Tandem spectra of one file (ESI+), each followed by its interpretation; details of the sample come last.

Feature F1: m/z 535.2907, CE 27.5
strong (>30%): 85.029 [C4H5O2+] 127.039 [C6H7O3+] 81.034 [C5H5O+] 69.034 [C4H5O+] 109.029 [C6H5O2+] 109.102 [C8H13+] 105.070 [C8H9+] 87.008 [C3H3O3+] 287.238 [C20H31O+] 97.029 [C5H5O2+] 269.227 [C20H29+] 159.117 [C12H15+] 95.086 [C7H11+]
medium (5-30%): 535.292 [precursor] 121.101 [C9H13+] 81.071 [C6H9+] 145.049 [C6H9O4+] 119.086 [C9H11+] 133.101 [C10H13+] 107.086 [C8H11+] 105.019 [C3H5O4+] 159.029 [C6H7O5+]
Interpretation: Ion formula C29H43O9+; adduct and structure open. Class: Prenol lipids. Confidence 0.93.

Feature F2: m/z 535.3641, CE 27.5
strong (>30%): 81.071 [C6H9+] 67.055 [C5H7+] 95.086 [C7H11+] 93.071 [C7H9+] 79.055 [C6H7+] 91.055 [C7H7+] 105.070 [C8H9+] 517.352 [C31H49O6+ loss of H2O] 107.086 [C8H11+] 119.086 [C9H11+] 55.055 [C4H7+] 109.102 [C8H13+] 499.344 [C31H47O5+ loss of 2 H2O] 69.071 [C5H9+] 145.101 [C11H13+] 121.101 [C9H13+]
medium (5-30%): 133.101 [C10H13+] 131.086 [C10H11+] 83.086 [C6H11+] 135.117 [C10H15+] 147.117 [C11H15+] 81.034 [C5H5O+]
Interpretation: Ion formula C31H51O7+; adduct and structure open. Confidence 0.93.

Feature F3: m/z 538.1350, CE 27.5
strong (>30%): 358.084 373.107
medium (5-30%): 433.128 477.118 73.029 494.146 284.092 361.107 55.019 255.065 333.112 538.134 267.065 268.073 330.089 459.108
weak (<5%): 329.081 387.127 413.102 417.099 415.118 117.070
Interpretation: Unassigned.

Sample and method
Source given for the study: Adiantum capillus-veneris
Acquired on: Q Exactive
Study: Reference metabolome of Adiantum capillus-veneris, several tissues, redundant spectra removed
